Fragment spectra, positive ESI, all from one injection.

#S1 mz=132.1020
dominant (> 60 %): 86.0969 [C5H12N+ loss of CH2O2], 132.1019 [precursor]
minor (5–25 %): 58.0659 [C3H8N+ loss of C3H6O2], 59.0737, 61.0114, 69.0705 [C5H9+ loss of CH5NO2], 72.0814 [C4H10N+ loss of C2H4O2], 87.0268, 114.0916 [C6H12NO+ loss of H2O]
trace (≤ 5 %): 72.0450, 85.0289, 85.0846, 87.1002, 115.0949
Annotation: Ion C6H14NO2+, likely [M+H]+ of C6H13NO2; structure open. (p = 0.96). Retention time: 0.4 min.
Ranked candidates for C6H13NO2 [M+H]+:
- Leucine, CC(C)CC(N)C(=O)O, p=0.10
- Isoleucine, CCC(C)C(N)C(=O)O, p=0.03
- none of these, p=0.87

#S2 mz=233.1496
dominant (> 60 %): 74.0607 [C3H8NO+ loss of C7H13NO3]
major (25–60 %): 86.0969 [C5H12N+ loss of C5H9NO4], 132.1019 [C6H14NO2+ loss of C4H7NO2], 187.1440 [C9H19N2O2+ loss of CH2O2]
minor (5–25 %): 56.0503 [C3H6N+ loss of C7H15NO4], 84.0813 [C5H10N+ loss of C5H11NO4], 101.0713 [C4H9N2O+ loss of C6H12O3], 215.1389 [C10H19N2O3+ loss of H2O], 233.1495 [precursor]
trace (≤ 5 %): 58.0658, 70.0658, 72.0814, 84.0449, 169.1335
Annotation: The ion is C10H21N2O4+. Class: Carboxylic acids and derivatives. (p = 1.00). Retention time: 0.5 min.

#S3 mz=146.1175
dominant (> 60 %): 87.0446 [C4H7O2+ loss of C3H9N], 146.1175 [precursor]
major (25–60 %): 60.0815 [C3H10N+ loss of C4H6O2]
minor (5–25 %): 72.0814 [C4H10N+ loss of C3H6O2], 84.0813 [C5H10N+ loss of C2H6O2], 86.0606 [C4H8NO+ loss of C3H8O], 100.1125 [C6H14N+ loss of CH2O2], 128.1071 [C7H14NO+ loss of H2O], 130.0863 [C6H12NO2+ loss of CH4]
trace (≤ 5 %): 86.0969, 88.0479, 112.1123, 129.1106
Annotation: The ion is C7H16NO2+. (p = 1.00). Retention time: 0.3 min.

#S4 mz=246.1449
dominant (> 60 %): 72.0814 [C4H10N+ loss of C6H10N2O4], 84.0813 [C5H10N+ loss of C5H10N2O4], 86.0969 [C5H12N+ loss of C5H8N2O4], 147.1128 [C6H15N2O2+ loss of C4H5NO2], 166.0862 [C9H12NO2+ loss of CH8N2O2], 212.0915
major (25–60 %): 70.0658 [C4H8N+ loss of C6H12N2O4], 87.0558 [C3H7N2O+ loss of C7H13NO3], 129.1024 [C6H13N2O+ loss of C4H7NO3], 130.0863 [C6H12NO2+ loss of C4H8N2O2], 132.1020 [C6H14NO2+ loss of C4H6N2O2], 141.1022 [C7H13N2O+ loss of C3H7NO3], 187.1075 [C8H15N2O3+ loss of C2H5NO], 201.1229 [C9H17N2O3+ loss of CH3NO]
Annotation: Ion C10H20N3O4+, likely [M+H]+ of C10H19N3O4; structure open. Class: Carboxylic acids and derivatives. (p = 0.99). Retention time: 0.6 min.
Ranked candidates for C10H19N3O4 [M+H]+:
- Asparaginyl-Isoleucine, CCC(C)C(NC(=O)C(N)CC(N)=O)C(=O)O, p=0.26
- Asn-Leu, CC(C)CC(NC(=O)C(N)CC(N)=O)C(=O)O, p=0.12
- none of these, p=0.62

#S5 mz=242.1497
dominant (> 60 %): 83.0609 [C4H7N2+ loss of C7H13NO3], 242.1496 [precursor]
major (25–60 %): 84.0449 [C4H6NO+ loss of C7H14N2O2], 86.0969 [C5H12N+ loss of C6H8N2O3], 132.1019 [C6H14NO2+ loss of C5H6N2O], 196.1445 [C10H18N3O+ loss of CH2O2], 197.1284 [C10H17N2O2+ loss of CH3NO], 224.0915
minor (5–25 %): 70.0658 [C4H8N+ loss of C7H12N2O3], 84.0813 [C5H10N+ loss of C6H10N2O3], 114.0552 [C5H8NO2+ loss of C6H12N2O], 129.0659 [C5H9N2O2+ loss of C6H11NO], 180.1017 [C10H14NO2+ loss of CH6N2O], 210.0869
Annotation: The ion is C11H20N3O3+. Class: Carboxylic acids and derivatives. (p = 0.99). Retention time: 0.6 min.
Ranked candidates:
- Gln-Leu, CC(C)CC(NC(=O)C(N)CCC(N)=O)C(=O)O as [M+H-H2O]+, p=0.08
- CC(C)CC1NC(=O)C(CCC(N)=O)NC1=O as [M+H]+, p=0.06
- Gln-Ile, CCC(C)C(NC(=O)C(N)CCC(N)=O)C(=O)O as [M+H-H2O]+, p=0.03
- none of these, p=0.83

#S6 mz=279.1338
dominant (> 60 %): 116.0708 [C5H10NO2+ loss of C9H9NO2], 136.0756 [C8H10NO+ loss of C6H9NO3]
major (25–60 %): 70.0658 [C4H8N+], 150.0582, 279.1334 [precursor]
minor (5–25 %): 56.0502, 72.0815 [C4H10N+], 84.0449 [C4H6NO+ loss of C10H13NO3], 84.0813 [C5H10N+ loss of C9H9NO4], 86.0968 [C5H12N+ loss of C9H7NO4], 104.0531, 133.0318, 137.0789, 235.1797
Annotation: C14H18N2O4, [M+H]+: tyrosyl-proline or an isomer (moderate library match). NC(Cc1ccc(O)cc1)C(=O)N1CCCC1C(=O)O. (Carboxylic acids and derivatives). Retention time: 0.6 min.

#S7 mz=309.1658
dominant (> 60 %): 84.0813 [C5H10N+]
major (25–60 %): 128.0708 [C6H10NO2+ loss of C6H15NO5], 130.0864 [C6H12NO2+ loss of C6H13NO5], 225.1231 [C11H17N2O3+ loss of CH8O4], 309.1675 [precursor]
minor (5–25 %): 70.0657, 72.0814, 81.0340 [C5H5O+], 86.0971 [C5H12N+], 122.9245, 147.1125 [C6H15N2O2+ loss of C6H10O5], 222.1123, 273.1438, 291.1544
Annotation: C12H24N2O7, [M+H]+: fructosyl-lysine or an isomer (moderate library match). C(CCC(N)C(=O)O)CNCC(=O)C(O)C(O)C(O)CO. Class: Organic acids and derivatives / Carboxylic acids and derivatives. Retention time: 0.3 min.

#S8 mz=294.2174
dominant (> 60 %): 72.0814 [C4H10N+], 206.1174 [C12H16NO2+ loss of C4H12N2]
major (25–60 %): 277.1907 [C16H25N2O2+ loss of NH3], 294.2169 [precursor]
minor (5–25 %): 107.0493, 207.1207, 223.1438 [C12H19N2O2+ loss of C4H9N]
trace (≤ 5 %): 84.0813, 149.0595 [C9H9O2+ loss of C7H19N3], 278.1941
Annotation: Level 3: related to the [M+H]+ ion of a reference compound, NCCCCNCCCNC(=O)C=Cc1ccccc1, with +H2O (+18.0106 Da). That gives C16H28N3O2+. Reads as water added: a hydrated form, or a less dehydrated ion of the same compound. The formula is firmer than the structure. Retention time: 0.4 min.

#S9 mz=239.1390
dominant (> 60 %): 84.0813 [C5H10N+ loss of C7H9NO3], 140.0342 [C6H6NO3+ loss of C6H13N]
major (25–60 %): 148.1120 [C10H14N+ loss of C2H5NO3], 175.1229 [C11H15N2+ loss of CH2O2 + H2O], 211.1440 [C11H19N2O2+ loss of CO], 239.1375 [precursor]
minor (5–25 %): 55.0550 [C4H7+ loss of C8H12N2O3], 82.0657 [C5H8N+ loss of C7H11NO3], 101.0601 [C5H9O2+ loss of C7H10N2O], 110.0603 [C6H8NO+ loss of C6H11NO2], 130.0863 [C6H12NO2+ loss of C6H7NO], 136.0757 [C8H10NO+ loss of C4H9NO2], 162.0911 [C10H12NO+ loss of C2H7NO2], 167.0700 [C9H11O3+ loss of C3H8N2]
Annotation: Tentative composition C12H19N2O3+. (p = 0.78). Retention time: 0.4 min.

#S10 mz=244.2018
dominant (> 60 %): 70.0658 [C4H8N+ loss of C8H18N2O2], 84.0813 [C5H10N+ loss of C7H16N2O2], 114.0916 [C6H12NO+ loss of C6H14N2O], 198.1237, 244.2017 [precursor]
major (25–60 %): 100.0760 [C5H10NO+ loss of C7H16N2O], 129.1023 [C6H13N2O+ loss of C6H13NO]
minor (5–25 %): 72.0815 [C4H10N+ loss of C8H16N2O2], 86.0969 [C5H12N+ loss of C7H14N2O2], 116.0707 [C5H10NO2+ loss of C7H16N2], 130.0864 [C6H12NO2+ loss of C6H14N2], 147.1126 [C6H15N2O2+ loss of C6H11N], 181.1335 [C10H17N2O+ loss of C2H9NO], 199.1439 [C10H19N2O2+ loss of C2H7N]
Annotation: The ion is C12H26N3O2+. (p = 0.99). Retention time: 0.4 min.

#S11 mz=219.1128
dominant (> 60 %): 175.1229 [C11H15N2+ loss of CO2]
major (25–60 %): 94.0656 [C6H8N+ loss of C6H7NO2], 158.0964 [C11H12N+ loss of CH3NO2], 219.1128 [precursor]
minor (5–25 %): 60.0451 [C2H6NO+ loss of C10H9NO], 86.0969, 132.0809 [C9H10N+ loss of C3H5NO2], 132.1018, 143.0728, 146.0961 [C10H12N+ loss of C2H3NO2], 160.0993, 173.1072 [C11H13N2+ loss of CH2O2], 173.1284, 176.1266
Annotation: Ion C12H15N2O2+, likely [M+H]+ of C12H14N2O2; structure open. (p = 0.76). Retention time: 0.6 min.

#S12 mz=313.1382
dominant (> 60 %): 84.0814 [C5H10N+]
major (25–60 %): 70.0658 [C4H8N+], 130.0863 [C6H12NO2+ loss of C8H9NO4], 178.0859 [C10H12NO2+ loss of C4H9NO4], 206.0810 [C11H12NO3+ loss of C3H9NO3], 224.0919 [C11H14NO4+ loss of C3H7NO2], 295.1287 [C14H19N2O5+ loss of H2O]
minor (5–25 %): 72.0815 [C4H10N+], 86.0970 [C5H12N+], 110.0717, 116.0709 [C5H10NO2+ loss of C9H11NO4], 129.1024 [C6H13N2O+ loss of C8H8O5], 267.1337 [C13H19N2O4+ loss of CH2O2], 313.1374 [precursor]
Annotation: Tentative composition C14H21N2O6+. (p = 0.89). Retention time: 0.6 min.

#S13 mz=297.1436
dominant (> 60 %): 84.0814 [C5H10N+], 297.1441 [precursor]
major (25–60 %): 120.0810 [C8H10N+ loss of C6H11NO5], 192.1015 [C11H14NO2+ loss of C3H7NO3]
minor (5–25 %): 70.0658 [C4H8N+], 72.0814 [C4H10N+], 86.0970 [C5H12N+], 110.0716, 121.0842, 126.0548 [C6H8NO2+ loss of C8H13NO3], 129.1019 [C6H13N2O+ loss of C8H8O4], 130.0864 [C6H12NO2+ loss of C8H9NO3], 210.1119 [C11H16NO3+ loss of C3H5NO2], 234.1126 [C13H16NO3+ loss of CH5NO2]
Annotation: The ion is C14H21N2O5+. (p = 0.95). Retention time: 0.5 min.
Ranked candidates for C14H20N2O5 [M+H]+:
- NCCCC(NC(Cc1ccc(O)cc1)C(=O)O)C(=O)O, p=0.30
- none of these, p=0.70

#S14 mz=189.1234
dominant (> 60 %): 86.0969 [C5H12N+ loss of C3H5NO3]
major (25–60 %): 132.1018 [C6H14NO2+ loss of C2H3NO], 143.1178 [C7H15N2O+ loss of CH2O2]
minor (5–25 %): 84.0812 [C5H10N+ loss of C3H7NO3], 126.0909 [C7H12NO+ loss of CH5NO2], 162.0548
trace (≤ 5 %): 56.9656, 70.0659, 72.0814 [C4H10N+ loss of C4H7NO3], 75.0558, 87.1002, 144.0439, 146.0602, 189.1232 [precursor]
Annotation: Ion C8H17N2O3+, likely [M+H]+ of C8H16N2O3; structure open. (p = 0.95). Retention time: 0.6 min.
Ranked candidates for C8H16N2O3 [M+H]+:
- Gly-Ile, CCC(C)C(NC(=O)CN)C(=O)O, p=0.15
- Gly-Leu, CC(C)CC(NC(=O)CN)C(=O)O, p=0.12
- none of these, p=0.73

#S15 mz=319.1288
dominant (> 60 %): 211.0865 [C13H11N2O+ loss of C3H8O4], 301.1180 [C16H17N2O4+ loss of H2O], 319.1286 [precursor]
major (25–60 %): 84.0813 [C5H10N+]
minor (5–25 %): 70.0658 [C4H8N+], 72.0814 [C4H10N+], 86.0969 [C5H12N+], 130.0862 [C6H12NO2+ loss of C10H7NO3], 201.1230, 212.0897, 223.0863 [C14H11N2O+ loss of C2H8O4], 302.1199
trace (≤ 5 %): 84.0448 [C4H6NO+], 189.1025 [C11H13N2O+ loss of C5H6O4]
Annotation: Ion C16H19N2O5+, likely [M+H]+ of C16H18N2O5; structure open. (p = 0.79). Retention time: 0.6 min.
Ranked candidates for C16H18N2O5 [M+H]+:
- 1-(9H-pyrido[3,4-b]indol-1-yl)pentane-1,2,3,4,5-pentol, OCC(O)C(O)C(O)C(O)c1nccc2c1[nH]c1ccccc12 (in silico), p=0.11
- OCc1cc2c([nH]c3ccccc32)c(C(O)C(O)C(O)CO)n1, p=0.06
- 1-(1H-perimidin-2-yl)pentane-1,2,3,4,5-pentol, OCC(O)C(O)C(O)C(O)C1=Nc2cccc3cccc(c23)N1, p=0.04
- none of these, p=0.79

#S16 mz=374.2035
dominant (> 60 %): 86.0970 [C5H12N+], 87.0558 [C3H7N2O+], 132.0768 [C4H10N3O2+]
major (25–60 %): 70.0658 [C4H8N+], 84.0449 [C4H6NO+], 84.0813 [C5H10N+], 115.0505 [C4H7N2O2+], 209.0553, 226.0822 [C9H12N3O4+ loss of C6H16N2O2], 243.1093 [C9H15N4O4+ loss of C6H13NO2]
minor (5–25 %): 129.1025 [C6H13N2O+], 130.0862 [C6H12NO2+], 277.1184 [C14H17N2O4+ loss of CH11N3O2], 340.1507
Annotation: Ion C15H28N5O6+, likely [M+H]+ of C15H27N5O6; structure open. Class: Polypeptides. (p = 0.97). Retention time: 0.6 min.
Ranked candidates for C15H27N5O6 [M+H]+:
- Asn-Gln-Ile, CCC(C)C(NC(=O)C(CCC(N)=O)NC(=O)C(N)CC(N)=O)C(=O)O, p=0.09
- Asn-Gln-Leu, CC(C)CC(NC(=O)C(CCC(N)=O)NC(=O)C(N)CC(N)=O)C(=O)O, p=0.07
- none of these, p=0.84

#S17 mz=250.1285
dominant (> 60 %): 232.1179 [C10H18NO5+ loss of H2O]
major (25–60 %): 84.0813 [C5H10N+ loss of C5H10O6], 196.0968 [C10H14NO3+ loss of 3 H2O]
minor (5–25 %): 70.0658 [C4H8N+ loss of C6H12O6], 72.0814 [C4H10N+ loss of C6H10O6], 74.0607 [C3H8NO+ loss of C7H12O5], 86.0969 [C5H12N+ loss of C5H8O6], 97.0289 [C5H5O2+ loss of C5H15NO4], 100.0761 [C5H10NO+ loss of C5H10O5], 101.0601 [C5H9O2+ loss of C5H11NO4], 130.0864 [C6H12NO2+ loss of C4H8O4], 178.0859 [C10H12NO2+ loss of H8O4], 214.1072 [C10H16NO4+ loss of 2 H2O], 250.1295 [precursor]
Annotation: Ion C10H20NO6+, likely [M+H]+ of C10H19NO6; structure open. (p = 0.88). Retention time: 0.4 min.
Ranked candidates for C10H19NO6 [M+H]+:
- CC(C)C(NCC1(O)OCC(O)C1O)C(=O)O (in silico), p=0.12
- CC(C)C(NCC(=O)C(O)C(O)CO)C(=O)O, p=0.08
- none of these, p=0.80

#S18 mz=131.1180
dominant (> 60 %): 84.0813 [C5H10N+ loss of CH5NO], 114.0916 [C6H12NO+ loss of NH3]
major (25–60 %): 72.0814 [C4H10N+ loss of C2H5NO], 84.0449
minor (5–25 %): 58.0659 [C3H8N+ loss of C3H7NO], 59.0737, 72.0450 [C3H6NO+ loss of C3H9N], 85.0482, 85.0846, 131.1179 [precursor]
trace (≤ 5 %): 56.9656, 60.0451, 115.0949
Annotation: Ion C6H15N2O+, likely [M+H]+ of C6H14N2O; structure open. (p = 0.94). Retention time: 0.3 min.
Ranked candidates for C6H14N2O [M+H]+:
- N-acetylputrescine, CC(=O)NCCCCN, p=0.37
- NCCCCNCC=O (in silico), p=0.06
- none of these, p=0.57

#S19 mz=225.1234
dominant (> 60 %): 84.0814 [C5H10N+ loss of C6H7NO3]
major (25–60 %): 130.0864 [C6H12NO2+ loss of C5H5NO], 225.1230 [precursor]
minor (5–25 %): 96.0449 [C5H6NO+ loss of C6H11NO2], 135.0917 [C8H11N2+ loss of C3H6O3], 191.9898, 219.9847, 220.9812
trace (≤ 5 %): 70.0658, 86.0971, 110.0715, 178.0610, 180.1014, 192.9864
Annotation: The ion is C11H17N2O3+. Class: Carboxylic acids and derivatives. (p = 1.00). Retention time: 0.3 min.
Ranked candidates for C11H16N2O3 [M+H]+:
- 2-azaniumyl-6-(3-oxidopyridin-1-ium-1-yl)hexanoate, NC(CCCC[n+]1cccc(O)c1)C(=O)[O-], p=0.27
- NC(CCCCn1ccc(=O)cc1)C(=O)O (in silico), p=0.05
- none of these, p=0.68

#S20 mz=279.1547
dominant (> 60 %): 84.0813 [C5H10N+ loss of C6H13NO6], 221.0182
major (25–60 %): 104.1073 [C5H14NO+ loss of C6H9NO5], 128.0706 [C6H10NO2+ loss of C5H13NO4], 130.0864 [C6H12NO2+ loss of C5H11NO4], 279.1544 [precursor]
minor (5–25 %): 70.0658 [C4H8N+], 81.0341 [C5H5O+ loss of C6H18N2O5], 86.0970 [C5H12N+ loss of C6H11NO6], 98.0605 [C5H8NO+ loss of C6H15NO5], 147.1127 [C6H15N2O2+ loss of C5H8O4], 225.1238 [C11H17N2O3+ loss of 3 H2O], 243.1330, 260.9612
Annotation: Ion C11H23N2O6+, likely [M+H]+ of C11H22N2O6; structure open. (p = 0.95). Retention time: 0.2 min.
Ranked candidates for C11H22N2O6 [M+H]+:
- NC(CCCCNCC(=O)C(O)C(O)CO)C(=O)O, p=0.40
- NC(CCCCNCC1(O)OCC(O)C1O)C(=O)O, p=0.23
- none of these, p=0.37

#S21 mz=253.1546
dominant (> 60 %): 72.0814 [C4H10N+ loss of C9H11NO3], 84.0813 [C5H10N+ loss of C8H11NO3], 236.1280 [C13H18NO3+ loss of NH3], 253.1546 [precursor]
major (25–60 %): 70.0658 [C4H8N+ loss of C9H13NO3], 123.0440 [C7H7O2+ loss of C6H14N2O], 134.0600 [C8H8NO+ loss of C5H13NO2], 136.0757 [C8H10NO+ loss of C5H11NO2], 165.0545 [C9H9O3+ loss of C4H12N2], 206.1175 [C12H16NO2+ loss of CH5NO]
minor (5–25 %): 110.0717, 120.0811 [C8H10N+ loss of C5H11NO3], 182.0811 [C9H12NO3+ loss of C4H9N], 235.1442 [C13H19N2O2+ loss of H2O]
Annotation: Ion C13H21N2O3+, likely [M+H]+ of C13H20N2O3; structure open. (p = 0.93). Retention time: 0.5 min.
Ranked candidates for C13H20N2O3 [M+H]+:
- NCCCCNC(Cc1ccc(O)cc1)C(=O)O, p=0.27
- N-(4-aminobutyl)-3-(3,4-dihydroxyphenyl)propanimidic acid, NCCCCNC(=O)CCc1ccc(O)c(O)c1, p=0.08
- NCCCCNC(=O)C(O)Cc1ccc(O)cc1 (in silico), p=0.04
- none of these, p=0.61

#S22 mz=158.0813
dominant (> 60 %): 112.0759 [C6H10NO+ loss of CH2O2], 158.0811 [precursor]
minor (5–25 %): 70.0658 [C4H8N+ loss of C3H4O3], 84.0449 [C4H6NO+ loss of C3H6O2], 84.0813 [C5H10N+ loss of C2H2O3], 86.0969 [C5H12N+ loss of C2O3], 98.0604 [C5H8NO+ loss of C2H4O2], 112.1123, 116.0706 [C5H10NO2+ loss of C2H2O], 125.0026, 130.0862 [C6H12NO2+ loss of CO], 140.0703 [C7H10NO2+ loss of H2O]
trace (≤ 5 %): 72.0814 [C4H10N+ loss of C3H2O3], 112.0220
Annotation: The ion is C7H12NO3+. Class: Carboxylic acids and derivatives. (p = 1.00). Retention time: 0.5 min.
Ranked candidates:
- 2-(ethylamino)pentanedioic acid, CCNC(CCC(=O)O)C(=O)O as [M+H-H2O]+, p=0.10
- 1-ethyl-5-oxopyrrolidine-2-carboxylic acid, CCN1C(=O)CCC1C(=O)O as [M+H]+, p=0.06
- none of these, p=0.84

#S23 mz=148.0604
dominant (> 60 %): 84.0449 [C4H6NO+ loss of CH2O2 + H2O]
major (25–60 %): 84.0813, 102.0553 [C4H8NO2+ loss of CH2O2]
minor (5–25 %): 130.0499 [C5H8NO3+ loss of H2O], 130.0863, 148.0603 [precursor]
trace (≤ 5 %): 56.0502 [C3H6N+ loss of C2H4O4], 72.0814, 73.0847, 85.0289 [C4H5O2+ loss of CH5NO2], 85.0482, 85.0845, 88.0478, 119.0494
Annotation: C5H9NO4, [M+H]+: glutamic acid or an isomer (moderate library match). C(CC(=O)O)C(N)C(=O)O. Retention time: 0.3 min.

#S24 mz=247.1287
dominant (> 60 %): 86.0969 [C5H12N+ loss of C5H7NO5]
major (25–60 %): 84.0813 [C5H10N+ loss of C5H9NO5], 132.1020 [C6H14NO2+ loss of C4H5NO3], 201.1234 [C9H17N2O3+ loss of CH2O2]
minor (5–25 %): 70.0294 [C3H4NO+ loss of C7H15NO4], 70.0658 [C4H8N+ loss of C6H11NO5], 72.0815 [C4H10N+ loss of C6H9NO5], 74.0243 [C2H4NO2+ loss of C8H15NO3], 88.0398 [C3H6NO2+ loss of C7H13NO3], 116.0710 [C5H10NO2+ loss of C5H9NO3], 147.1127 [C6H15N2O2+ loss of C4H4O3], 155.1179 [C8H15N2O+ loss of C2H4O4], 166.0861 [C9H12NO2+ loss of CH7NO3], 201.1026
Annotation: Ion C10H19N2O5+, likely [M+H]+ of C10H18N2O5; structure open. (p = 0.92). Retention time: 0.6 min.
Ranked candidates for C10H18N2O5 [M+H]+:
- beta-Aspartylleucine, CC(C)CC(NC(=O)CC(N)C(=O)O)C(=O)O, p=0.43
- Asp-Ile, CCC(C)C(NC(=O)C(N)CC(=O)O)C(=O)O, p=0.03
- none of these, p=0.54

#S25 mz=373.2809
dominant (> 60 %): 84.0813 [C5H10N+], 86.0970 [C5H12N+], 147.1127 [C6H15N2O2+]
major (25–60 %): 70.0658 [C4H8N+], 129.1023 [C6H13N2O+], 130.0864 [C6H12NO2+], 199.1805 [C11H23N2O+ loss of C7H14N2O3], 373.2826 [precursor]
minor (5–25 %): 72.0815 [C4H10N+], 84.0449 [C4H6NO+], 102.0551 [C4H8NO2+], 110.0715 [C5H8N3+], 116.0710 [C5H10NO2+], 260.1971 [C12H26N3O3+ loss of C6H11NO]
Annotation: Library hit: isoleucylisoleucyllysine; C18H36N4O4; [M+H]+; C(CCCCN)(NC(=O)C(NC(=O)C(N)C(C)CC)C(C)CC)C(=O)O. A positional isomer or stereoisomer could give the same spectrum. Retention time: 0.5 min.

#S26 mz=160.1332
dominant (> 60 %): 160.1331 [precursor]
major (25–60 %): 60.0815 [C3H10N+ loss of C5H8O2], 101.0601 [C5H9O2+ loss of C3H9N]
minor (5–25 %): 55.0550 [C4H7+ loss of C4H11NO2], 83.0497 [C5H7O+ loss of C3H11NO], 133.0346
trace (≤ 5 %): 58.0658 [C3H8N+ loss of C5H10O2], 59.0499 [C3H7O+ loss of C5H11NO], 59.0737, 70.0658, 72.0814 [C4H10N+ loss of C4H8O2], 102.0634, 103.0244, 151.0450
Annotation: The ion is C8H18NO2+. (p = 1.00). Retention time: 0.3 min.

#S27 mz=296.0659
dominant (> 60 %): 104.1074 [C5H14NO+ choline]
major (25–60 %): 236.9924 [C5H11KO6P+ from *CCOP(=O)([O-])OCC(O)CO], 296.0663 [precursor]
minor (5–25 %): 84.0813 [C5H10N+], 86.0970 [C5H12N+], 152.0566
trace (≤ 5 %): 72.0814, 130.0864, 137.0711
Annotation: Glycero-3-phosphocholine, C[N+](C)(C)CCOP(=O)([O-])OCC(O)CO; C8H20NO6P, [M+K]+. No standard was run. Class: Glycerophospholipids. (p = 0.95). Retention time: 0.3 min.
Ranked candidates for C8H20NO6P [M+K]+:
- Glycero-3-phosphocholine, C[N+](C)(C)CCOP(=O)([O-])OCC(O)CO, p=0.95
- none of these, p=0.05

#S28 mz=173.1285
dominant (> 60 %): 114.0916 [C6H12NO+ from *CCCCNC(C)=O]
major (25–60 %): 131.1179 [C6H15N2O+ loss of C2H2O]
minor (5–25 %): 72.0450 [C3H6NO+ loss of C5H11NO], 72.0814 [C4H10N+ loss of C4H7NO2], 173.1283 [precursor]
trace (≤ 5 %): 60.0815, 84.0813 [C5H10N+ loss of C3H7NO2], 113.1076 [C6H13N2+ loss of C2H4O2], 115.0949
Annotation: N-(4-acetamidobutyl)acetamide, C8H16N2O2, [M+H]+, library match (level 2). SMILES CC(=O)NCCCCNC(C)=O Regioisomers cannot be ruled out by MS2. Retention time: 0.4 min.

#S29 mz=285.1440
dominant (> 60 %): 84.0813 [C5H10N+], 98.0605 [C5H8NO+ loss of C8H13NO4]
major (25–60 %): 70.0658 [C4H8N+], 116.0709 [C5H10NO2+ loss of C8H11NO3], 221.1282 [C12H17N2O2+ loss of CH2O2 + H2O]
minor (5–25 %): 72.0814 [C4H10N+], 84.0451 [C4H6NO+], 86.0969 [C5H12N+ loss of C8H9NO5], 110.0716, 130.0862 [C6H12NO2+ loss of C7H9NO3], 176.0707 [C10H10NO2+ loss of C3H11NO3], 180.1143 [C11H16O2+•], 218.0801, 235.1074 [C12H15N2O3+ loss of CH6O2]
Annotation: The ion is C13H21N2O5+. (p = 0.97). Retention time: 0.5 min.

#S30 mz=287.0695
dominant (> 60 %): 184.0426 [C8H10NO2S+ loss of C3H5NO3]
major (25–60 %): 287.0696 [precursor]
minor (5–25 %): 70.0657 [C4H8N+], 72.0814 [C4H10N+], 84.0814 [C5H10N+], 86.0969 [C5H12N+], 126.0551 [C6H8NO2+ loss of C5H7NO3S], 130.0861 [C6H12NO2+ loss of C5H3NO3S], 138.0374 [C7H8NS+ loss of C4H7NO5], 175.1189, 185.0454, 241.0627, 259.0742 [C10H15N2O4S+ loss of CO], 269.0583
Annotation: The ion is C11H15N2O5S+. (p = 0.99). Retention time: 0.6 min.

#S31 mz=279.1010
dominant (> 60 %): 104.0532 [C4H10NS+ loss of C6H9NO5], 133.0318 [C5H9O2S+ from *C(CCSC)C(=O)O], 150.0583 [C5H12NO2S+ loss of C5H7NO3]
major (25–60 %): 84.0449 [C4H6NO+ loss of C6H13NO4S]
minor (5–25 %): 56.0503 [C3H6N+], 61.0114 [C2H5S+], 70.0657, 84.0813, 102.0553 [C4H8NO2+ from *CCC(N)C(=O)O], 130.0499 [C5H8NO3+ loss of C5H11NO2S], 168.0654 [C8H10NO3+ loss of C2H9NO2S], 216.0688 [C9H14NO3S+ loss of CH5NO2], 262.0738 [C10H16NO5S+ loss of NH3], 279.1000 [precursor]
Annotation: Neutral formula C10H18N2O5S ([M+H]+); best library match gamma-Glutamylmethionine, SMILES CSCCC(N=C(O)CCC(N)C(=O)O)C(=O)O. Retention time: 0.5 min.

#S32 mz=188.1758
dominant (> 60 %): 72.0814 [C4H10N+ from *CCCCN], 100.0761 [C5H10NO+ from *CCCNC(C)=O], 171.1491 [C9H19N2O+ loss of NH3], 188.1756 [precursor]
major (25–60 %): 114.0916 [C6H12NO+ loss of C3H10N2]
minor (5–25 %): 58.0659 [C3H8N+ loss of C6H14N2O], 84.0813 [C5H10N+ loss of C4H12N2O], 112.1123 [C7H14N+ loss of C2H8N2O], 117.1024 [C5H13N2O+ from *NCCCNC(C)=O], 128.0707, 129.1023 [C6H13N2O+ from *CNCCCNC(C)=O], 130.0863, 131.1179 [C6H15N2O+ from *CNCCCNC(C)=O]
trace (≤ 5 %): 126.0914
Annotation: N1-Acetylspermidine, C9H21N3O, [M+H]+, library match (level 2). SMILES CC(=O)NCCCNCCCCN. Class: Carboximidic acids and derivatives. Retention time: 0.3 min.

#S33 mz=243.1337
dominant (> 60 %): 70.0658 [C4H8N+ loss of C7H11NO4], 84.0813 [C5H10N+ loss of C6H9NO4], 114.0915 [C6H12NO+ loss of C5H7NO3]
major (25–60 %): 100.0760 [C5H10NO+ loss of C6H9NO3], 129.1022 [C6H13N2O+ loss of C5H6O3], 198.1238, 243.1337 [precursor]
minor (5–25 %): 70.0293 [C3H4NO+ loss of C8H15NO3], 72.0814 [C4H10N+ loss of C7H9NO4], 84.0449 [C4H6NO+ loss of C7H13NO3], 86.0970 [C5H12N+ loss of C6H7NO4], 116.0707 [C5H10NO2+ loss of C6H9NO2], 130.0864 [C6H12NO2+ loss of C5H7NO2], 147.1128 [C6H15N2O2+ loss of C5H4O2]
Annotation: Ion C11H19N2O4+, likely [M+H]+ of C11H18N2O4; structure open. (p = 0.87). Retention time: 0.4 min.
Ranked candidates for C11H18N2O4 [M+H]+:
- NCCCCC(=O)C(=O)N1CCCC1C(=O)O (in silico), p=0.16
- none of these, p=0.84

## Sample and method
Organism or sample type: Rattus norvegicus
Instrument: Q Exactive
Sample metadata: strain: Sprague Dawley; material: feces; method: C18 reverse phase, positive mode, Q Exactive; treatment: control diet; time: time point 1; extract: methanol-water methanol-water (1:1); latitude and longitude as deposited: 42.06 N, 87.67 W
Data set: ONR Primary - Stool and Plasma
